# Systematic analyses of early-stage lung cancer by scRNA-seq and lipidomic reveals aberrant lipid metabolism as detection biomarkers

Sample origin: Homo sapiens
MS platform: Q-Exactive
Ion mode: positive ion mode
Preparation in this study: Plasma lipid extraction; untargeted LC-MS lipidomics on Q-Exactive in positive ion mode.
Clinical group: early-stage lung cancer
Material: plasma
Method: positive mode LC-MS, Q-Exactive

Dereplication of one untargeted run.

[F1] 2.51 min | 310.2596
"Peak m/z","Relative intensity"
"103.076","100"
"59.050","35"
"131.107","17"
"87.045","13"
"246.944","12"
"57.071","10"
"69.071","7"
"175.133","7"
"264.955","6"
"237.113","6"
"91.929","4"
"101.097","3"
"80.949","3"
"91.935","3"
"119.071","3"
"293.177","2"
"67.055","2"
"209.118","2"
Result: Likely formula C15H32O5 ([M+NH4]+, ion C15H36NO5+).
Fragment ions: 57.071 C4H9+ | 59.050 C3H7O+ | 69.071 C5H9+ | 87.045 C4H7O2+ | 103.076 C5H11O2+ | 131.107 C7H15O2+
Chance of each structure for C15H32O5 [M+NH4]+: CCCCOCCOCCOCOCCOCCCC (in silico): 0.19 | not listed: 0.81

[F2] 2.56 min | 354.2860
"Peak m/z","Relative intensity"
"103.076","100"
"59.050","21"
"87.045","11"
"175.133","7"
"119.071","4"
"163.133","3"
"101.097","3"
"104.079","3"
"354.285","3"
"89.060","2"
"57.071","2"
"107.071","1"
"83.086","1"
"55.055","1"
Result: Likely formula C17H36O6 ([M+NH4]+, ion C17H40NO6+). Likely class: Organooxygen compounds.
Fragment ions: 59.050 C3H7O+ | 87.045 C4H7O2+ | 103.076 C5H11O2+ | 175.133 C9H19O3+ | 354.285 C17H40NO6+ (precursor)
Chance of each structure for C17H36O6 [M+NH4]+: CCCCOCCOCCOCOCCOCCOCCCC: 0.42 | not listed: 0.58

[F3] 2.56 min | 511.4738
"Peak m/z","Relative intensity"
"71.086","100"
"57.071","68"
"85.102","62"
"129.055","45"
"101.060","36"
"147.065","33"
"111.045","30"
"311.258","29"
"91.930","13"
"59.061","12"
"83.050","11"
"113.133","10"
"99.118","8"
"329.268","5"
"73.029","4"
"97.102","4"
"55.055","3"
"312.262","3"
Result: Ion formula C32H63O4+; adduct and structure open.
Fragment ions: 57.071 C4H9+ | 71.086 C5H11+ | 83.050 C5H7O+ | 85.102 C6H13+ | 99.118 C7H15+ | 101.060 C5H9O2+ | 111.045 C6H7O2+ | 113.133 C8H17+ | 129.055 C6H9O3+ | 147.065 C6H11O4+ | 311.258 C19H35O3+ | 329.268 C19H37O4+

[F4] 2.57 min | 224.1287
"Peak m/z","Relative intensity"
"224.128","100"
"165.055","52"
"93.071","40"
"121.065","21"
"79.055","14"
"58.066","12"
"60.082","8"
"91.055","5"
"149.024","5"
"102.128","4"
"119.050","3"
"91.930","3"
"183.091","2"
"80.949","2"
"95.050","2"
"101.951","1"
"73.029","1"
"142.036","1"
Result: Ion formula C12H18NO3+; adduct and structure open.
Fragment ions: 58.066 C3H8N+ | 60.082 C3H10N+ | 79.055 C6H7+ | 91.055 C7H7+ | 93.071 C7H9+ | 119.050 C8H7O+ | 121.065 C8H9O+ | 165.055 C9H9O3+ loss of C3H9N | 224.128 C12H18NO3+ (precursor)
Chance of each structure for C12H18NO3 [M]+: tyrosine betaine, C[N+](C)(C)C(Cc1ccc(O)cc1)C(=O)O: 0.10 | C[N+](C)(C)CC(OC(=O)O)c1ccccc1 (in silico): 0.05 | not listed: 0.85

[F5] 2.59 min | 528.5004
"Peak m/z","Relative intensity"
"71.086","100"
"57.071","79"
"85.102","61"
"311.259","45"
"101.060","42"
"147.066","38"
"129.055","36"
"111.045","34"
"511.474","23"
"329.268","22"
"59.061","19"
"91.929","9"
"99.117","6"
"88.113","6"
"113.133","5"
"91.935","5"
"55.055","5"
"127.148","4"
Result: Likely formula C32H62O4 ([M+NH4]+, ion C32H66NO4+).
Fragment ions: 55.055 C4H7+ | 57.071 C4H9+ | 71.086 C5H11+ | 85.102 C6H13+ | 99.117 C7H15+ | 101.060 C5H9O2+ | 111.045 C6H7O2+ | 113.133 C8H17+ | 129.055 C6H9O3+ | 147.066 C6H11O4+ | 329.268 C19H37O4+ | 511.474 C32H63O4+ loss of NH3
Chance of each structure for C32H62O4 [M+NH4]+: bis(11-methyldodecyl) hexanedioate, CC(C)CCCCCCCCCCOC(=O)CCCCC(=O)OCCCCCCCCCCC(C)C: 0.23 | ditridecyl hexanedioate, CCCCCCCCCCCCCOC(=O)CCCCC(=O)OCCCCCCCCCCCCC: 0.06 | bis(3-butylnonyl) hexanedioate, CCCCCCC(CCCC)CCOC(=O)CCCCC(=O)OCCC(CCCC)CCCCCC: 0.05 | not listed: 0.66

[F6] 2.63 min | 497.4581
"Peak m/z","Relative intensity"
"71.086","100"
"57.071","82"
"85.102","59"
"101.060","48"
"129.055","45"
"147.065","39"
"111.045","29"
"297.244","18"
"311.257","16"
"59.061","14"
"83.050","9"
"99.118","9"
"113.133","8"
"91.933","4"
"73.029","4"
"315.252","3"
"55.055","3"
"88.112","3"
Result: Ion formula C31H61O4+; adduct and structure open. Likely class: Fatty Acyls.
Fragment ions: 57.071 C4H9+ | 71.086 C5H11+ | 83.050 C5H7O+ | 85.102 C6H13+ | 99.118 C7H15+ | 101.060 C5H9O2+ | 111.045 C6H7O2+ | 113.133 C8H17+ | 129.055 C6H9O3+ | 147.065 C6H11O4+ | 297.244 C18H33O3+ | 311.257 C19H35O3+

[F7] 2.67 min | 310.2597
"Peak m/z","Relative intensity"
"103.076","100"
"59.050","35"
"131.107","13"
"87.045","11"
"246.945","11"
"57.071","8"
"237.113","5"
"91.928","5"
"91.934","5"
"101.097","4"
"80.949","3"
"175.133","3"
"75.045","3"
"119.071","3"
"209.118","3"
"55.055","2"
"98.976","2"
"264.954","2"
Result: Likely formula C15H32O5 ([M+NH4]+, ion C15H36NO5+). Likely class: Organooxygen compounds.
Fragment ions: 57.071 C4H9+ | 59.050 C3H7O+ | 87.045 C4H7O2+ | 103.076 C5H11O2+ | 131.107 C7H15O2+
Chance of each structure for C15H32O5 [M+NH4]+: CCCCOCCOCCOCOCCOCCCC (in silico): 0.19 | not listed: 0.81

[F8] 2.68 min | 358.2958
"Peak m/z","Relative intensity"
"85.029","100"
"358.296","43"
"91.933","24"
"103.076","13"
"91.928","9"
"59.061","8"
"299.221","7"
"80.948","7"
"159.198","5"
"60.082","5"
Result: [M+H]+ of CAR 13:0, C20H39NO4 (rule-based lipid annotation).
Fragment ions: 60.082 C3H10N+ | 85.029 C4H5O2+ | 103.076 C5H11O2+ | 299.221 C17H31O4+ loss of C3H9N | 358.296 C20H40NO4+ (precursor)

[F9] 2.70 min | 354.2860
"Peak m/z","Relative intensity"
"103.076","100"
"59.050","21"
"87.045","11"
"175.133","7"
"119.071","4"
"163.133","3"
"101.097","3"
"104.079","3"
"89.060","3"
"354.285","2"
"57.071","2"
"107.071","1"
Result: Likely formula C17H36O6 ([M+NH4]+, ion C17H40NO6+). Likely class: Organooxygen compounds.
Fragment ions: 59.050 C3H7O+ | 87.045 C4H7O2+ | 103.076 C5H11O2+ | 175.133 C9H19O3+ | 354.285 C17H40NO6+ (precursor)
Chance of each structure for C17H36O6 [M+NH4]+: CCCCOCCOCCOCOCCOCCOCCCC: 0.42 | not listed: 0.58

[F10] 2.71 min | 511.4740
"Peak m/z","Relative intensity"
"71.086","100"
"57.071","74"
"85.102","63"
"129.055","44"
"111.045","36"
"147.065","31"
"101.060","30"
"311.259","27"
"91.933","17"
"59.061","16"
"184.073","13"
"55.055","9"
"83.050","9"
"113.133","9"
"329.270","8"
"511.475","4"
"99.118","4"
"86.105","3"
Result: Ion formula C32H63O4+; adduct and structure open. Likely class: Fatty Acyls.
Fragment ions: 55.055 C4H7+ | 57.071 C4H9+ | 71.086 C5H11+ | 83.050 C5H7O+ | 85.102 C6H13+ | 101.060 C5H9O2+ | 111.045 C6H7O2+ | 113.133 C8H17+ | 129.055 C6H9O3+ | 147.065 C6H11O4+ | 311.259 C19H35O3+ | 329.270 C19H37O4+ | 511.475 C32H63O4+ (precursor)

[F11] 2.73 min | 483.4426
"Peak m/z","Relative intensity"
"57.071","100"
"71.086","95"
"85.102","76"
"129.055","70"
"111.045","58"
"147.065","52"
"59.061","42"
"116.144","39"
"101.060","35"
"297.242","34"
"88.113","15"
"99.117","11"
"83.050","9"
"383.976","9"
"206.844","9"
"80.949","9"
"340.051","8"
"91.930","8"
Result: Likely formula C30H58O4 ([M+H]+, ion C30H59O4+). Likely class: Fatty Acyls.
Fragment ions: 57.071 C4H9+ | 71.086 C5H11+ | 83.050 C5H7O+ | 85.102 C6H13+ | 99.117 C7H15+ | 101.060 C5H9O2+ | 111.045 C6H7O2+ | 129.055 C6H9O3+ | 147.065 C6H11O4+ | 297.242 C18H33O3+
Chance of each structure for C30H58O4 [M+H]+: bis(10-methylundecyl) hexanedioate, CC(C)CCCCCCCCCOC(=O)CCCCC(=O)OCCCCCCCCCC(C)C: 0.24 | didodecyl hexanedioate, CCCCCCCCCCCCOC(=O)CCCCC(=O)OCCCCCCCCCCCC: 0.09 | bis(2-ethyldecyl) hexanedioate, CCCCCCCCC(CC)COC(=O)CCCCC(=O)OCC(CC)CCCCCCCC: 0.05 | bis(2-butyloctyl) hexanedioate, CCCCCCC(CCCC)COC(=O)CCCCC(=O)OCC(CCCC)CCCCCC: 0.04 | not listed: 0.58

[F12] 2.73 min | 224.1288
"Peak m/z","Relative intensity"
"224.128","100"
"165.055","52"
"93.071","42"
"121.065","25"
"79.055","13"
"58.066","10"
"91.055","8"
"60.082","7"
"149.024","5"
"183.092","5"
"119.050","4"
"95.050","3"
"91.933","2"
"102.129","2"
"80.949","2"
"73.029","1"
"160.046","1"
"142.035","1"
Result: Ion formula C12H18NO3+; adduct and structure open.
Fragment ions: 58.066 C3H8N+ | 60.082 C3H10N+ | 79.055 C6H7+ | 91.055 C7H7+ | 93.071 C7H9+ | 95.050 C6H7O+ | 119.050 C8H7O+ | 121.065 C8H9O+ | 165.055 C9H9O3+ loss of C3H9N | 224.128 C12H18NO3+ (precursor)
Chance of each structure for C12H18NO3 [M]+: tyrosine betaine, C[N+](C)(C)C(Cc1ccc(O)cc1)C(=O)O: 0.10 | C[N+](C)(C)CC(OC(=O)O)c1ccccc1 (in silico): 0.05 | not listed: 0.85

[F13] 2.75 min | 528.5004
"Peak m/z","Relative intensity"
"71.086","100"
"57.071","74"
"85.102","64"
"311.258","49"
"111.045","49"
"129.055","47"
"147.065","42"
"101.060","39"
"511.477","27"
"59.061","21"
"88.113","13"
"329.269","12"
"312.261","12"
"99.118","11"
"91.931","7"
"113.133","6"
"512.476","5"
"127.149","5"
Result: Likely formula C32H62O4 ([M+NH4]+, ion C32H66NO4+). Likely class: Fatty Acyls.
Fragment ions: 57.071 C4H9+ | 71.086 C5H11+ | 85.102 C6H13+ | 99.118 C7H15+ | 101.060 C5H9O2+ | 111.045 C6H7O2+ | 113.133 C8H17+ | 127.149 C9H19+ | 129.055 C6H9O3+ | 147.065 C6H11O4+ | 329.269 C19H37O4+ | 511.477 C32H63O4+ loss of NH3
Chance of each structure for C32H62O4 [M+NH4]+: bis(11-methyldodecyl) hexanedioate, CC(C)CCCCCCCCCCOC(=O)CCCCC(=O)OCCCCCCCCCCC(C)C: 0.23 | ditridecyl hexanedioate, CCCCCCCCCCCCCOC(=O)CCCCC(=O)OCCCCCCCCCCCCC: 0.06 | bis(3-butylnonyl) hexanedioate, CCCCCCC(CCCC)CCOC(=O)CCCCC(=O)OCCC(CCCC)CCCCCC: 0.05 | not listed: 0.66

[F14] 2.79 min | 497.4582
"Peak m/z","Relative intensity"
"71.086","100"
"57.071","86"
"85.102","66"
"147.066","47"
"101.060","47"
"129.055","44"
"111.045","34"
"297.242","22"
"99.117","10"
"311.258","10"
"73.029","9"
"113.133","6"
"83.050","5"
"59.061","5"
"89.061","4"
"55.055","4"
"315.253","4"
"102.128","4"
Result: Ion formula C31H61O4+; adduct and structure open.
Fragment ions: 55.055 C4H7+ | 57.071 C4H9+ | 71.086 C5H11+ | 73.029 C3H5O2+ | 83.050 C5H7O+ | 85.102 C6H13+ | 99.117 C7H15+ | 101.060 C5H9O2+ | 111.045 C6H7O2+ | 113.133 C8H17+ | 129.055 C6H9O3+ | 147.066 C6H11O4+ | 297.242 C18H33O3+ | 311.258 C19H35O3+ | 315.253 C18H35O4+

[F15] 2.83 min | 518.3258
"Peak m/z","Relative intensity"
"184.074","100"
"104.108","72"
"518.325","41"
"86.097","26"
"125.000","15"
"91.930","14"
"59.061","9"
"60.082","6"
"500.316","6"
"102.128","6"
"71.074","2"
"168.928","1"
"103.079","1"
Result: Lipid: LPC 18:3 (C26H48NO7P, [M+H]+).
Fragment ions: 60.082 C3H10N+ | 86.097 C5H12N+ | 102.128 C6H16N+ | 104.108 C5H14NO+ | 125.000 C2H6O4P+ | 184.074 C5H15NO4P+ | 500.316 C26H47NO6P+ loss of H2O | 518.325 C26H49NO7P+ (precursor)

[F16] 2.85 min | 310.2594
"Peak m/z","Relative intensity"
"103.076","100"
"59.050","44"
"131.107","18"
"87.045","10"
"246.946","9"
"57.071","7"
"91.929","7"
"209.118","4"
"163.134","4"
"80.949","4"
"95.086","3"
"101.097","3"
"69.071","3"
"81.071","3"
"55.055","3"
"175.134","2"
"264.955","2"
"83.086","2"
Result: Likely formula C15H32O5 ([M+NH4]+, ion C15H36NO5+). Likely class: Organooxygen compounds.
Fragment ions: 57.071 C4H9+ | 59.050 C3H7O+ | 87.045 C4H7O2+ | 103.076 C5H11O2+ | 131.107 C7H15O2+
Chance of each structure for C15H32O5 [M+NH4]+: CCCCOCCOCCOCOCCOCCCC (in silico): 0.19 | not listed: 0.81

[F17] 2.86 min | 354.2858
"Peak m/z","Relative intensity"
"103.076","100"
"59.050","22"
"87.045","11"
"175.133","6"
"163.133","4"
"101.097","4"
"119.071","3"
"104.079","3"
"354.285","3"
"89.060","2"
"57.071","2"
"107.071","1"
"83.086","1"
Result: Likely formula C17H36O6 ([M+NH4]+, ion C17H40NO6+). Likely class: Organooxygen compounds.
Fragment ions: 59.050 C3H7O+ | 87.045 C4H7O2+ | 103.076 C5H11O2+ | 175.133 C9H19O3+ | 354.285 C17H40NO6+ (precursor)
Chance of each structure for C17H36O6 [M+NH4]+: CCCCOCCOCCOCOCCOCCOCCCC: 0.42 | not listed: 0.58

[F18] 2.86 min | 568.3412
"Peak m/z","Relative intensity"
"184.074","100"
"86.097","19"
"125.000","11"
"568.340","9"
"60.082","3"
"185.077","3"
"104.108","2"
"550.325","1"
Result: lysophosphatidylcholine; LPC 22:6; C30H50NO7P; [M+H]+.
Fragment ions: 86.097 C5H12N+ | 125.000 C2H6O4P+ | 184.074 C5H15NO4P+ | 568.340 C30H51NO7P+ (precursor)

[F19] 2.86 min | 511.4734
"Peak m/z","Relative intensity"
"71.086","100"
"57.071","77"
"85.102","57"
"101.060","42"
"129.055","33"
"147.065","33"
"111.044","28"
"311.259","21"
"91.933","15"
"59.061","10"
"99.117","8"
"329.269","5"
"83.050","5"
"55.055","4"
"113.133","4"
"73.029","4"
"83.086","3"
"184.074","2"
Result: Ion formula C32H63O4+; adduct and structure open. Likely class: Fatty Acyls.
Fragment ions: 55.055 C4H7+ | 57.071 C4H9+ | 71.086 C5H11+ | 83.050 C5H7O+ | 85.102 C6H13+ | 99.117 C7H15+ | 101.060 C5H9O2+ | 111.044 C6H7O2+ | 129.055 C6H9O3+ | 147.065 C6H11O4+ | 311.259 C19H35O3+ | 329.269 C19H37O4+

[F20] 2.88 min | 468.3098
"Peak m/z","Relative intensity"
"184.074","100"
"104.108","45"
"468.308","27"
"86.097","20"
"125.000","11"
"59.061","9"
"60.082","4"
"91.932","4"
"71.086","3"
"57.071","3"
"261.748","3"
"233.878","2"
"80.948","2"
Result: LPC 14:0, C22H46NO7P, [M+H]+; lysophosphatidylcholine by its class-specific fragments.
Fragment ions: 86.097 C5H12N+ | 104.108 C5H14NO+ | 125.000 C2H6O4P+ | 184.074 C5H15NO4P+ | 468.308 C22H47NO7P+ (precursor)
